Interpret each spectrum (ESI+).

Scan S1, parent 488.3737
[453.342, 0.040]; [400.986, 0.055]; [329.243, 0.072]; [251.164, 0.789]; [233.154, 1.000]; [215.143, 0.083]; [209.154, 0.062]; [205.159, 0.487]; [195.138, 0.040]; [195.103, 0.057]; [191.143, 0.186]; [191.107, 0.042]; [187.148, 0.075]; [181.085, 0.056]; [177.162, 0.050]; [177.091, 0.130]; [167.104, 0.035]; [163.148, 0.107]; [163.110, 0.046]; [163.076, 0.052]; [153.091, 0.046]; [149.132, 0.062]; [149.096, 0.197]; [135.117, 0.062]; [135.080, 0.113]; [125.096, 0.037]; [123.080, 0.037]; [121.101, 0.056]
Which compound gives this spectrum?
Ion C30H50NO4+, likely [M+NH4]+ of C30H46O4; structure open. Eluted at 1801 s.

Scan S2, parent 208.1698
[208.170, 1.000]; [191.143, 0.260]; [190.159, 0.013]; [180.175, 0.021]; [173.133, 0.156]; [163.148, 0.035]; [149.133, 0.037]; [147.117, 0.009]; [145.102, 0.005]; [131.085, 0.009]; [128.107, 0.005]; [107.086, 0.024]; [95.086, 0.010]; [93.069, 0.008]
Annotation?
Composition C13H22NO+; not identified further. Eluted at 1569 s.

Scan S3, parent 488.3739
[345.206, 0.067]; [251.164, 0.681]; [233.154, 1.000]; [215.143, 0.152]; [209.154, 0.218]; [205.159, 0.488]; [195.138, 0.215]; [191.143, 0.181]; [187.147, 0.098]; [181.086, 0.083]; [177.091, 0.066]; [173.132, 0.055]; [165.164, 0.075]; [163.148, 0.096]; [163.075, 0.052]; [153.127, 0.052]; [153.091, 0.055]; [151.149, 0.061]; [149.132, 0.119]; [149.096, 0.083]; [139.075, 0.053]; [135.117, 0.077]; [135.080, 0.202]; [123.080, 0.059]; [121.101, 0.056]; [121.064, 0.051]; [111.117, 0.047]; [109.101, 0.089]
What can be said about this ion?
Fragment formulas: 251.164 C15H23O3+, 233.154 C15H21O2+, 205.159 C14H21O+. Composition C30H50NO4+; not identified further. Eluted at 1866 s.

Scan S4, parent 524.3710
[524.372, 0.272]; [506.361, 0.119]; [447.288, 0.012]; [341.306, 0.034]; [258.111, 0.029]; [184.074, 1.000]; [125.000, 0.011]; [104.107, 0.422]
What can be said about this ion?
Lipid: LPC 18:0 (C26H54NO7P, [M+H]+). Branching and the place of the chain on the backbone are not determined. Eluted at 1443 s.

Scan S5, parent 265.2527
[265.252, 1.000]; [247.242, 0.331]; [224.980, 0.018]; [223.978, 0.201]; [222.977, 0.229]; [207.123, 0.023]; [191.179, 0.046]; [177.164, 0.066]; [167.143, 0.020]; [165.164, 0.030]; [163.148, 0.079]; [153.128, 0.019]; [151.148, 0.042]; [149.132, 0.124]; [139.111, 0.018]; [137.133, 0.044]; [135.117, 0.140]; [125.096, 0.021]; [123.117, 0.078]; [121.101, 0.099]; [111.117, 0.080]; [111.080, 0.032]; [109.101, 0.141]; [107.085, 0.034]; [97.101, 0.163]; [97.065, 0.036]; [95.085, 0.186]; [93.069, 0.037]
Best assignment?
Composition C18H33O+; not identified further. Eluted at 1680 s.

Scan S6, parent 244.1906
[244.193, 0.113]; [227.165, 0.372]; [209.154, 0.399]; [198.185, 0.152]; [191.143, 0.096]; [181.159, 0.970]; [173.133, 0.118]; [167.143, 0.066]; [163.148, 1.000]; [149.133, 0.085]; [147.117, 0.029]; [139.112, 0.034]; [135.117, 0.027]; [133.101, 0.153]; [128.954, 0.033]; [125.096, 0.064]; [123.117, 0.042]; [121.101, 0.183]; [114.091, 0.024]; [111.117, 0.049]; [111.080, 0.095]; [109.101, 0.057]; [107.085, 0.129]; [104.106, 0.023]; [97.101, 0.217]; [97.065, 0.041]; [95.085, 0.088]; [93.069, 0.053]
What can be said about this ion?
Fragment formulas: 227.165 C13H23O3+, 209.154 C13H21O2+, 181.159 C12H21O+, 163.148 C12H19+. Composition C13H26NO3+; not identified further. Eluted at 1562 s.

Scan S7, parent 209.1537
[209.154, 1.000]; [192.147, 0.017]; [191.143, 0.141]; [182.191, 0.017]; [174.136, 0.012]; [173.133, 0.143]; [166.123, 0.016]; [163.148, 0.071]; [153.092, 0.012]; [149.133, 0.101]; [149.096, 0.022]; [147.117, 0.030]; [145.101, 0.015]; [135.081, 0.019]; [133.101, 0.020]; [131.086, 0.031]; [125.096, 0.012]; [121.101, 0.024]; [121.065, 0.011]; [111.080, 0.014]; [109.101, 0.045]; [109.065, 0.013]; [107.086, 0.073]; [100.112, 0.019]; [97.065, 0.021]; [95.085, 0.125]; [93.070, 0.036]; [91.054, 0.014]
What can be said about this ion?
Composition C13H21O2+; not identified further. Eluted at 1661 s.

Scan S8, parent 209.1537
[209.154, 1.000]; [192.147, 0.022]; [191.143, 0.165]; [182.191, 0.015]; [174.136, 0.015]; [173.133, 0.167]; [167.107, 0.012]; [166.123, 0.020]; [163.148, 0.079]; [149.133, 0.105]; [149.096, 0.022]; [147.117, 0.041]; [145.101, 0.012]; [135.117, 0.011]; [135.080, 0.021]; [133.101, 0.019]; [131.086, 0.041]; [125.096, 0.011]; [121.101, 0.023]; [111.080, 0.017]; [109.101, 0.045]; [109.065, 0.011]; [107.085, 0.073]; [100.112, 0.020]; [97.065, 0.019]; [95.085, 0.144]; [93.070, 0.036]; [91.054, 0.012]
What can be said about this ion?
Composition C13H21O2+; not identified further. Co-elutes with S6, which gives this ion as a fragment: possibly formed in the source. Eluted at 1561 s.

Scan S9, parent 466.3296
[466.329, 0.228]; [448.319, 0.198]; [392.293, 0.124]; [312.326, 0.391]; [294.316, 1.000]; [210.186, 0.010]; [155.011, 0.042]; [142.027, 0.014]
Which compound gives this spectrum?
Fragments: 312.326 C20H42NO+, 294.316 C20H40N+. Ion C23H49NO6P+, likely [M+H]+ of C23H48NO6P; structure open. Class: Glycerophospholipids. Eluted at 1594 s.

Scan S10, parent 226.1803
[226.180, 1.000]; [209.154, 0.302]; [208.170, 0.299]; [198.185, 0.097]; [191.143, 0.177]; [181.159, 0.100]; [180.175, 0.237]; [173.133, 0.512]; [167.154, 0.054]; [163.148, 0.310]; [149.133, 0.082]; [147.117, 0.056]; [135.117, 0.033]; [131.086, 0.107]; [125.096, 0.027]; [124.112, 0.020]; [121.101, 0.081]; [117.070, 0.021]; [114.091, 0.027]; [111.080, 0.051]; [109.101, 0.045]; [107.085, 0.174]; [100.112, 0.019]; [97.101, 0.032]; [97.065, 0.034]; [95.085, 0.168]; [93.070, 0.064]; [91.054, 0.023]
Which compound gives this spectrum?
Fragments: 173.133 C13H17+, 163.148 C12H19+. Composition C13H24NO2+; not identified further. Eluted at 1653 s.

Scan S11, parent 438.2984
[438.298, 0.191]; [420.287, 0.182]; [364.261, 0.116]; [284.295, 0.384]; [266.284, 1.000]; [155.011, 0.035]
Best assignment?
C21H44NO6P, seen as [M+H]+: LPE O-16:1. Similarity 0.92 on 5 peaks. Eluted at 1298 s.

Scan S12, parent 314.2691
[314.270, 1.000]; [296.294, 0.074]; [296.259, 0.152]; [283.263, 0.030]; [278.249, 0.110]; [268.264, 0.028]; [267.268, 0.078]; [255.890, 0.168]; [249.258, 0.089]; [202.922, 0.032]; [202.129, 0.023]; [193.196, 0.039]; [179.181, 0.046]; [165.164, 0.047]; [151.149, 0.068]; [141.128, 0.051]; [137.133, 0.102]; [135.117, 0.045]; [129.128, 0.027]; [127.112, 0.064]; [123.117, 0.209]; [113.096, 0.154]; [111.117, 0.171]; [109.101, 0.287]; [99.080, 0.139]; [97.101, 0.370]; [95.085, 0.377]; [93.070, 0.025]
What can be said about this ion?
Fragment formulas: 123.117 C9H15+, 109.101 C8H13+, 97.101 C7H13+, 95.085 C7H11+. Ion C18H36NO3+, likely [M+H]+ of C18H35NO3; structure open. Eluted at 1332 s.

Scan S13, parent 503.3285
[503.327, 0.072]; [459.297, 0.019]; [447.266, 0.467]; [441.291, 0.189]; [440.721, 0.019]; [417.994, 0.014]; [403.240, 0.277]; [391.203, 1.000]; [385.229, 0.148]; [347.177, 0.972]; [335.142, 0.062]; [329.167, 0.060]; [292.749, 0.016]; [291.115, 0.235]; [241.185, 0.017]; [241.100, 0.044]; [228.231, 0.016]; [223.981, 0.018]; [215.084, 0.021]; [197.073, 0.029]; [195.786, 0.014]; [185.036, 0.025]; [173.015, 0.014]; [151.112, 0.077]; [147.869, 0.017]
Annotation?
Ion C30H48O4P+, likely [M+H]+ of C30H47O4P; structure open. Eluted at 1949 s.
Chance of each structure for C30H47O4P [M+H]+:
  bis(2,4-ditert-butylphenyl) 2-hydroxyethyl phosphite, CC(C)(C)c1ccc(OP(OCCO)Oc2ccc(C(C)(C)C)cc2C(C)(C)C)c(C(C)(C)C)c1 34%
  none of these 66%

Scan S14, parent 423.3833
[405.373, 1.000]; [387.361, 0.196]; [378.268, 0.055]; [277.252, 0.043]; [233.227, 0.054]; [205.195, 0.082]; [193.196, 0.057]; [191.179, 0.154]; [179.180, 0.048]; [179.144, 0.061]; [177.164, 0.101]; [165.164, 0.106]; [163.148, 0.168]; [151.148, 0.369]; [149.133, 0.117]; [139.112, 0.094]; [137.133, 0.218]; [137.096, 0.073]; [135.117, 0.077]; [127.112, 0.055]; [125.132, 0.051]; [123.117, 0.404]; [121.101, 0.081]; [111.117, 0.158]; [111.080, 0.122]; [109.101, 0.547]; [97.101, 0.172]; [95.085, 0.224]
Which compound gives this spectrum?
Composition C27H51O3+; not identified further. Eluted at 1486 s.

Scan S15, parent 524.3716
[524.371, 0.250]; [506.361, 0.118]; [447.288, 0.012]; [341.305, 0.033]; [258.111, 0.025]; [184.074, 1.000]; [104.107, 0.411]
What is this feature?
Fragments: 506.361 C26H53NO6P+, 184.074 C5H15NO4P+, 104.107 C5H14NO+. [M+H]+ of LPC 18:0, C26H54NO7P (rule-based lipid annotation). Branching and the place of the chain on the backbone are not determined. Eluted at 1504 s.

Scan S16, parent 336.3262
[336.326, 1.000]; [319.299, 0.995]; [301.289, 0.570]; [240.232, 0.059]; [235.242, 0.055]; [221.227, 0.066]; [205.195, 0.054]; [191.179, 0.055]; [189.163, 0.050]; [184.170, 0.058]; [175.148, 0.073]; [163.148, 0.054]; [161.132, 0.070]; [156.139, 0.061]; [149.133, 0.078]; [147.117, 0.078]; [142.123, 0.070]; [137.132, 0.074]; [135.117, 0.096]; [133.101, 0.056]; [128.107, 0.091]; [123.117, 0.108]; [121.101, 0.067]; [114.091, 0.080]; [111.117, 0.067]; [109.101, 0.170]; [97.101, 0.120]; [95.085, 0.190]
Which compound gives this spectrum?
Main product ions: 319.299 C22H39O+, 301.289 C22H37+, 123.117 C9H15+, 109.101 C8H13+, 97.101 C7H13+, 95.085 C7H11+. Composition C22H42NO+; not identified further. Eluted at 1435 s.

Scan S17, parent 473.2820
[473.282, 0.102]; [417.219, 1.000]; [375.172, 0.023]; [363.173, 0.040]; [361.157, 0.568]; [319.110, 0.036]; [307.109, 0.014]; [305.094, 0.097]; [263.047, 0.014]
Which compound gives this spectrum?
Main product ions: 417.219 C24H34O4P+, 363.173 C20H28O4P+, 361.157 C20H26O4P+, 305.094 C16H18O4P+. Ion C28H42O4P+, likely [M+H]+ of C28H41O4P; structure open. Class: Organic phosphoric acids and derivatives. Eluted at 1711 s.
Chance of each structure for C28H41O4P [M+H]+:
  CC(C)(C)c1cc2c(c(C(C)(C)C)c1)OP(=O)(O)Oc1c-2cc(C(C)(C)C)cc1C(C)(C)C 44%
  CCCc1cc2c(c(C(C)(C)C)c1)OP(=O)(O)Oc1c(cc(CCC)cc1C(C)(C)C)CC2 3%
  none of these 53%

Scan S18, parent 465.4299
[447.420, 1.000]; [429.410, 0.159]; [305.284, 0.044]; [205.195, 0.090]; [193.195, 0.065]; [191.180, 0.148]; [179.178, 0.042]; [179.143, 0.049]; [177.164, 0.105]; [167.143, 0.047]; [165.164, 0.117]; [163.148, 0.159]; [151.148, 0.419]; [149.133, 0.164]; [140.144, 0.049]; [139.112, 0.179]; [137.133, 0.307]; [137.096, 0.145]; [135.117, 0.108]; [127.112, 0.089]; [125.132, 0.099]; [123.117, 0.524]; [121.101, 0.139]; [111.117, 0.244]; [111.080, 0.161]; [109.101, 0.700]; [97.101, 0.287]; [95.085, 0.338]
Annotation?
Fragments: 447.420 C30H55O2+, 123.117 C9H15+, 109.101 C8H13+. Composition C30H57O3+; not identified further. Eluted at 1849 s.

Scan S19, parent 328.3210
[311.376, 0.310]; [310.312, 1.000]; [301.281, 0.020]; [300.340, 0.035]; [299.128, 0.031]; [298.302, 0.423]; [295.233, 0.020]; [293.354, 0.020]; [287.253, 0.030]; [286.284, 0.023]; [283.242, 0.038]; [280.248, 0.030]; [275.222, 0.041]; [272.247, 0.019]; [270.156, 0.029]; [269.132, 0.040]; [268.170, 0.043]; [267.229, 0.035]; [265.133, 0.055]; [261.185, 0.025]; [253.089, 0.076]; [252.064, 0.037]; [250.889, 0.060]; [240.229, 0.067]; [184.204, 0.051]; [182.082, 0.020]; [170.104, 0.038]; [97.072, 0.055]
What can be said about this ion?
Composition C20H42NO2+; not identified further. Eluted at 1932 s.

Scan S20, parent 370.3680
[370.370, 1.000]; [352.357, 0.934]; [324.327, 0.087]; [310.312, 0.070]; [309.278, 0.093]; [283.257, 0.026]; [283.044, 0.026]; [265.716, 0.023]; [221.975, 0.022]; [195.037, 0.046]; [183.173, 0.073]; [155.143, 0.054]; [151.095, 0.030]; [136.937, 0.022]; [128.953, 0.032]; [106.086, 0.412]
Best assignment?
Composition C23H48NO2+; not identified further. Eluted at 1418 s.

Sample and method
Organism or sample type: Homo sapiens
MS platform: LTQ Orbitrap Velos
Material: primary lung fibroblasts
Method: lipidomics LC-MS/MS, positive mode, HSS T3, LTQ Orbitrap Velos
Treatment: icMERS-CoV infection
Time: 0 h
Study: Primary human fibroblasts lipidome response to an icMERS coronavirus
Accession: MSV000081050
